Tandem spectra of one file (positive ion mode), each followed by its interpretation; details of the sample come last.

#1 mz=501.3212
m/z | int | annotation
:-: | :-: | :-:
67.0542 | 35 | C5H7+
79.0541 | 32 | C6H7+
81.0698 | 68 | C6H9+
91.0542 | 33 | C7H7+
93.0698 | 58 | C7H9+
95.0855 | 61 | C7H11+
105.0699 | 49 | C8H9+
107.0855 | 67 | C8H11+
109.1011 | 31 | C8H13+
119.0855 | 42 | C9H11+
121.1012 | 60 | C9H13+
131.0854 | 31 | C10H11+
133.1011 | 32 | C10H13+
145.1013 | 37 | C11H13+
447.2882 | 33 | C30H39O3+ (3 H2O lost)
465.3003 | 65 | C30H41O4+ (2 H2O lost)
483.3098 | 100 | C30H43O5+ (H2O lost)
501.3210 | 64 | precursor
Call: The ion is C30H45O6+. Observed at 350 s.

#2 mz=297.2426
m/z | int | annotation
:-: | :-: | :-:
55.0545 | 21 | C4H7+
67.0543 | 68 | C5H7+
69.0699 | 31 | C5H9+
79.0541 | 20 | C6H7+
81.0698 | 79 | C6H9+
85.1011 | 20 | C6H13+
93.0699 | 23 | C7H9+
95.0855 | 67 | C7H11+
107.0856 | 14 | C8H11+
109.1012 | 23 | C8H13+
113.0960 | 29 | C7H13O+
121.1010 | 20 | C9H13+
123.1169 | 22 | C9H15+
133.1014 | 15 | C10H13+
149.1325 | 15 | C11H17+
261.2212 | 25 | C18H29O+ (2 H2O lost)
279.2315 | 100 | C18H31O2+ (H2O lost)
297.2423 | 13 | precursor
Call: The ion is C18H33O3+. Observed at 350 s.

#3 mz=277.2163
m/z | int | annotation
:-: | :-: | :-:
55.0545 | 30 | C4H7+
67.0543 | 35 | C5H7+
69.0699 | 36 | C5H9+
79.0541 | 56 | C6H7+
81.0698 | 44 | C6H9+
83.0855 | 18 | C6H11+
91.0541 | 27 | C7H7+
93.0699 | 78 | C7H9+
95.0856 | 37 | C7H11+
105.0699 | 22 | C8H9+
107.0855 | 43 | C8H11+
109.1011 | 19 | C8H13+
119.0855 | 16 | C9H11+
121.1010 | 24 | C9H13+
133.1011 | 16 | C10H13+
135.1167 | 36 | C10H15+
259.1718 | 36 | 
277.2156 | 100 | precursor
Call: The ion is C18H29O2+. Observed at 350 s.

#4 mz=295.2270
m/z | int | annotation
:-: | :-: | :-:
55.0545 | 50 | C4H7+
67.0543 | 72 | C5H7+
69.0699 | 30 | C5H9+
71.0855 | 48 | C5H11+
79.0542 | 36 | C6H7+
81.0698 | 61 | C6H9+
83.0855 | 27 | C6H11+
91.0541 | 28 | C7H7+
93.0698 | 44 | C7H9+
95.0855 | 46 | C7H11+
97.1011 | 30 | C7H13+
99.0804 | 47 | C6H11O+
107.0855 | 30 | C8H11+
109.1012 | 27 | C8H13+
125.0962 | 26 | C8H13O+
151.1117 | 38 | C10H15O+
277.2156 | 100 | C18H29O2+ (H2O lost)
295.2268 | 45 | precursor
Call: The ion is C18H31O3+. Observed at 349 s.

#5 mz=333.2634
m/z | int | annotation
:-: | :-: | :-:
55.0544 | 15 | C4H7+
67.0543 | 65 | C5H7+
69.0699 | 18 | C5H9+
79.0541 | 16 | C6H7+
81.0698 | 75 | C6H9+
83.0854 | 12 | C6H11+
85.1011 | 13 | C6H13+
93.0698 | 19 | C7H9+
95.0855 | 59 | C7H11+
107.0856 | 13 | C8H11+
109.1012 | 23 | C8H13+
113.0960 | 18 | C7H13O+
121.1011 | 12 | C9H13+
123.1168 | 19 | C9H15+
137.1324 | 12 | C10H17+
261.2208 | 13 | C18H29O+ (H8O4 lost)
279.2315 | 100 | C18H31O2+ (3 H2O lost)
297.2420 | 18 | C18H33O3+ (2 H2O lost)
Call: Likely formula C18H36O5 ([M+H]+, ion C18H37O5+). Class: Fatty Acyls. Observed at 348 s.
Possible structures for C18H36O5 [M+H]+ (probability): CCCCCC(O)C(O)CC(O)CCCCCCCCC(=O)O (in silico): 5% | 9,10,13-trihydroxystearic acid, CCCCCC(O)CCC(O)C(O)CCCCCCCC(=O)O: 4% | 9,12,13-trihydroxyoctadecanoic acid, CCCCCC(O)C(O)CCC(O)CCCCCCCC(=O)O (in silico): 3% | other: 88%

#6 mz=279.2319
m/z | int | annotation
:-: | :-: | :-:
55.0545 | 14 | C4H7+
67.0543 | 98 | C5H7+
69.0699 | 18 | C5H9+
79.0541 | 16 | C6H7+
81.0698 | 100 | C6H9+
83.0854 | 9 | C6H11+
91.0541 | 8 | C7H7+
93.0698 | 20 | C7H9+
95.0854 | 79 | C7H11+
107.0855 | 13 | C8H11+
109.1011 | 26 | C8H13+
113.0961 | 9 | C7H13O+
121.1012 | 10 | C9H13+
123.1167 | 15 | C9H15+
135.1169 | 8 | C10H15+
137.1324 | 19 | C10H17+
261.2208 | 11 | C18H29O+ (H2O lost)
279.2314 | 95 | precursor
Call: The ion is C18H31O2+. Observed at 350 s.

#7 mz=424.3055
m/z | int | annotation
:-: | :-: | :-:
79.0542 | 10 | C6H7+
81.0699 | 14 | C6H9+
93.0700 | 11 | C7H9+
95.0855 | 18 | C7H11+
105.0699 | 12 | C8H9+
107.0855 | 13 | C8H11+
119.0856 | 11 | C9H11+
121.1012 | 11 | C9H13+
133.1012 | 12 | C10H13+
143.0854 | 11 | C11H11+
145.1012 | 11 | C11H13+
147.1169 | 10 | C11H15+
157.1015 | 11 | C12H13+
335.2357 | 20 | C24H31O+ (H11NO4 lost)
353.2469 | 61 | C24H33O2+ (H9NO3 lost)
371.2572 | 100 | C24H35O3+ (2 H2O + NH3 lost)
389.2681 | 43 | 
407.2793 | 18 | 
Call: C24H38O5, [M+NH4]+: 3-Dehydrocholic acid or an isomer (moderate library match). C1(=O)CCC2(C)C(C1)CC(O)C1C2CC(O)C2(C)C(C(C)CCC(=O)O)CCC12. Observed at 350 s.

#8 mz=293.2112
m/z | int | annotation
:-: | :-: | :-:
55.0544 | 27 | C4H7+
67.0543 | 37 | C5H7+
69.0699 | 19 | C5H9+
79.0542 | 27 | C6H7+
81.0335 | 20 | C5H5O+
81.0698 | 41 | C6H9+
83.0855 | 16 | C6H11+
91.0542 | 27 | C7H7+
93.0699 | 32 | C7H9+
95.0491 | 58 | C6H7O+
95.0855 | 35 | C7H11+
105.0699 | 24 | C8H9+
107.0855 | 26 | C8H11+
119.0855 | 18 | C9H11+
151.1117 | 60 | C10H15O+
163.1119 | 18 | C11H15O+
275.2001 | 54 | C18H27O2+ (H2O lost)
293.2107 | 100 | precursor
Call: The ion is C18H29O3+. Observed at 349 s.

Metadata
Species: Mus musculus
Mass spectrometer: Q Exactive
Data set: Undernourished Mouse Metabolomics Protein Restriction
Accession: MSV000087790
